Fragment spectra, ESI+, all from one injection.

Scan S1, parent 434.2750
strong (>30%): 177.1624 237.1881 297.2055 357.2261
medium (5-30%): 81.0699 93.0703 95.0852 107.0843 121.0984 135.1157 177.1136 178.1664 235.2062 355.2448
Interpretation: C21H40NO8+; most likely C21H36O8 as [M+NH4]+. No structure assigned. Likely class: Carboxylic acids and derivatives. Estimated probability 0.97. RT 349 s.
Structure candidates for C21H36O8 [M+NH4]+, most likely first: [7-acetyloxy-4,4-bis(3-acetyloxypropyl)heptyl] acetate, CC(=O)OCCCC(CCCOC(C)=O)(CCCOC(C)=O)CCCOC(C)=O 0.07; [(2S,3S,4R)-2,3,4-triacetyloxytridecyl] acetate, CCCCCCCCCC(OC(C)=O)C(OC(C)=O)C(COC(C)=O)OC(C)=O 0.05; other 0.88
Peak assignments: m/z 357.2261 C19H33O6+ (loss of C2H7NO2); m/z 355.2448 C20H35O5+ (loss of CH5NO3); m/z 297.2055 C17H29O4+ (loss of C4H11NO4); m/z 235.2062 C16H27O+ (loss of C5H13NO7); m/z 177.1624 C13H21+; m/z 135.1157 C10H15+; m/z 107.0843 C8H11+; m/z 95.0852 C7H11+; m/z 93.0703 C7H9+; m/z 81.0699 C6H9+

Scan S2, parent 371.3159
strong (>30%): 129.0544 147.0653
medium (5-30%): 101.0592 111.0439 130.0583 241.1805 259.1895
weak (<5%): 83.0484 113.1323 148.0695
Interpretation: [M+H]+ of Di(2-ethylhexyl) adipate (C22H42O4); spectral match. CCCCC(CC)COC(=O)CCCCC(=O)OCC(CC)CCCC. Compound class: Lipids and lipid-like molecules / Fatty Acyls. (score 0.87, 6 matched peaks). RT 503 s.
Peak assignments: m/z 259.1895 C14H27O4+ (loss of C8H16); m/z 241.1805 C14H25O3+ (loss of C8H18O); m/z 147.0653 C6H11O4+; m/z 129.0544 C6H9O3+; m/z 111.0439 C6H7O2+; m/z 101.0592 C5H9O2+

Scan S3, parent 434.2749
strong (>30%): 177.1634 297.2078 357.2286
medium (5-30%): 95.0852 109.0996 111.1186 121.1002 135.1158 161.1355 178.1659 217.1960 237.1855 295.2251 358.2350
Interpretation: Ion formula C21H40NO8+; adduct and structure open. Likely class: Carboxylic acids and derivatives. Estimated probability 1.00. RT 347 s.
Peak assignments: m/z 357.2286 C19H33O6+ (loss of C2H7NO2); m/z 297.2078 C20H27NO+•; m/z 295.2251 C18H31O3+ (loss of C3H9NO5); m/z 237.1855 C15H25O2+ (loss of C6H15NO6); m/z 217.1960 C16H25+; m/z 177.1634 C13H21+; m/z 135.1158 C10H15+; m/z 121.1002 C9H13+; m/z 95.0852 C7H11+

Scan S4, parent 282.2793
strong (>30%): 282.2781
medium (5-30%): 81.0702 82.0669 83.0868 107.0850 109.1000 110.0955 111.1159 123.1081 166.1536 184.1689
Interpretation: Ion formula C18H36NO+; adduct and structure open. Estimated probability 0.95. RT 486 s.
Structure candidates for C18H35NO [M+H]+, most likely first: C=CCCCCCCCCC(=O)NCCCCCCC (in silico) 0.08; N-cyclooctadecylidenehydroxylamine, ON=C1CCCCCCCCCCCCCCCCC1 0.04; N-(2-heptylundec-2-enylidene)hydroxylamine, CCCCCCCCC=C(C=NO)CCCCCCC 0.03; CCCCCCCCC=CCCCCCCCC=NO (in silico) 0.03; other 0.82
Peak assignments: m/z 282.2781 precursor; m/z 184.1689 C11H22NO+ (loss of C7H14); m/z 111.1159 C8H15+ (loss of C10H21NO); m/z 110.0955 C7H12N+ (loss of C11H24O); m/z 109.1000 C8H13+ (loss of C10H23NO); m/z 107.0850 C8H11+ (loss of C10H25NO); m/z 81.0702 C6H9+

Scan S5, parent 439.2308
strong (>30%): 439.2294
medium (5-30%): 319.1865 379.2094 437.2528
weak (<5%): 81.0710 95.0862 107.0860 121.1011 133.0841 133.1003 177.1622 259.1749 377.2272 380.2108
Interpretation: C21H36NaO8+; most likely C21H36O8 as [M+Na]+. No structure assigned. Likely class: Carboxylic acids and derivatives. Estimated probability 0.94. RT 348 s.
Peak assignments: m/z 439.2294 precursor; m/z 379.2094 C19H32NaO6+ (loss of C2H4O2); m/z 377.2272 C20H34NaO5+ (loss of CH2O3); m/z 319.1865 C17H28NaO4+ (loss of C4H8O4); m/z 121.1011 C9H13+; m/z 107.0860 C8H11+; m/z 95.0862 C7H11+

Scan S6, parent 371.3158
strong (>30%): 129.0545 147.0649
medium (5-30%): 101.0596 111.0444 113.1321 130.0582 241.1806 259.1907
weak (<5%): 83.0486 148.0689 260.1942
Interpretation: Putatively Di(2-ethylhexyl) adipate (C22H42O4, [M+H]+): O=C(CCCCC(=O)OCC(CC)CCCC)OCC(CC)CCCC Isomers are not excluded. (Fatty Acyls). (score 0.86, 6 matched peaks). RT 502 s.
Peak assignments: m/z 259.1907 C14H27O4+ (loss of C8H16); m/z 241.1806 C14H25O3+ (loss of C8H18O); m/z 147.0649 C6H11O4+; m/z 129.0545 C6H9O3+; m/z 111.0444 C6H7O2+; m/z 101.0596 C5H9O2+

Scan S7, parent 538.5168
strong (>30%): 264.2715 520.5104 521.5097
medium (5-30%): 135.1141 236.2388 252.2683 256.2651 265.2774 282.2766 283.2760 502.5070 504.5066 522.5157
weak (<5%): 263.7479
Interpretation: [M+H]+ of Cer 34:1;O2, C34H67NO3; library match, given at the level the spectrum supports. Sum composition; the individual chains are not resolved. Compound class: ceramide. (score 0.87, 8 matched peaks). RT 594 s.
Peak assignments: m/z 520.5104 C34H66NO2+ (loss of H2O); m/z 252.2683 C17H34N+

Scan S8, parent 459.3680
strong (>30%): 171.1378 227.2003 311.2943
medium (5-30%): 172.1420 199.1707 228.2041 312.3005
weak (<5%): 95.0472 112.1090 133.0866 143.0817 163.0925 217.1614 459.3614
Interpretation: C26H51O6+; most likely C26H50O6 as [M+H]+. No structure assigned. Estimated probability 0.95. RT 508 s.
Peak assignments: m/z 311.2943 C20H39O2+ (loss of C6H12O4); m/z 227.2003 C14H27O2+; m/z 171.1378 C10H19O2+

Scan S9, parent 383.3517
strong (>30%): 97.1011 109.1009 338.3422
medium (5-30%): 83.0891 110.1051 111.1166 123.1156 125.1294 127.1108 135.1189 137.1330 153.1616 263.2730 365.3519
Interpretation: Ion formula C24H47O3+; adduct and structure open. Estimated probability 0.95. RT 469 s.
Peak assignments: m/z 263.2730 C19H35+ (loss of C5H12O3); m/z 137.1330 C10H17+; m/z 127.1108 C8H15O+; m/z 123.1156 C9H15+; m/z 111.1166 C8H15+; m/z 109.1009 C8H13+; m/z 97.1011 C7H13+

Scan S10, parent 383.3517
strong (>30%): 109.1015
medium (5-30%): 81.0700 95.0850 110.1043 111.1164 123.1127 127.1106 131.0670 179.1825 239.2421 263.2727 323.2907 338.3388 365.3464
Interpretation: Ion formula C24H47O3+; adduct and structure open. Estimated probability 0.97. RT 471 s.
Peak assignments: m/z 263.2727 C19H35+ (loss of C5H12O3); m/z 127.1106 C8H15O+; m/z 111.1164 C8H15+; m/z 109.1015 C8H13+; m/z 95.0850 C7H11+; m/z 81.0700 C6H9+

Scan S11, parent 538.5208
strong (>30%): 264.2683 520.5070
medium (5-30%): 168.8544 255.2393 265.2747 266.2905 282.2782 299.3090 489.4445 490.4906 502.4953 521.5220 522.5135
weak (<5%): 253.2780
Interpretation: Head-group and chain ions give ceramide: Cer 18:1;O2/16:0, C34H67NO3, [M+H]+. RT 595 s.
Peak assignments: m/z 520.5070 C34H66NO2+ (loss of H2O); m/z 502.4953 C34H64NO+ (loss of 2 H2O); m/z 282.2782 C18H36NO+; m/z 264.2683 C18H34N+

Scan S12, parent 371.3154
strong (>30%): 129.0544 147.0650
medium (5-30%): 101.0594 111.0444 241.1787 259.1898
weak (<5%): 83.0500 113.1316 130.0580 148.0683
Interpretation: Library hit: Di(2-ethylhexyl) adipate; C22H42O4; [M+H]+; O(CC(CC)CCCC)C(=O)CCCCC(=O)OCC(CC)CCCC. (Lipids and lipid-like molecules / Fatty Acyls). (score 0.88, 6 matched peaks). RT 501 s.
Peak assignments: m/z 259.1898 C14H27O4+ (loss of C8H16); m/z 241.1787 C14H25O3+ (loss of C8H18O); m/z 147.0650 C6H11O4+; m/z 129.0544 C6H9O3+; m/z 111.0444 C6H7O2+; m/z 101.0594 C5H9O2+

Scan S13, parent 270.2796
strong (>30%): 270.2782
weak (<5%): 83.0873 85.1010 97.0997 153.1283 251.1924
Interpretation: Ion formula C17H36NO+; adduct and structure open. Estimated probability 0.99. RT 462 s.
Peak assignments: m/z 270.2782 precursor; m/z 85.1010 C6H13+ (loss of C11H23NO)

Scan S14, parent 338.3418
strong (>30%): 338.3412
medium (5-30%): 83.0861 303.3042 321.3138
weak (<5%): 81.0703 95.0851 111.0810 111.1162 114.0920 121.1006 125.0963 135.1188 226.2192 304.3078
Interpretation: C22H44NO+; most likely C22H43NO as [M+H]+. No structure assigned. Likely class: Fatty Acyls. Estimated probability 0.97. RT 503 s.
Peak assignments: m/z 338.3412 precursor; m/z 321.3138 C22H41O+ (loss of NH3); m/z 303.3042 C22H39+ (loss of H2O + NH3); m/z 125.0963 C8H13O+; m/z 121.1006 C9H13+; m/z 114.0920 C6H12NO+; m/z 111.1162 C8H15+; m/z 111.0810 C7H11O+; m/z 95.0851 C7H11+; m/z 83.0861 C6H11+; m/z 81.0703 C6H9+

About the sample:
Source: Homo sapiens
Mass spectrometer: maXis
Study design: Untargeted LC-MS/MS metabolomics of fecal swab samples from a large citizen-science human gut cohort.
Material: feces
Clinical group: unhealthy (not otherwise specified)
Extract: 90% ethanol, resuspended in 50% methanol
Project: AmericanGut3K dataset
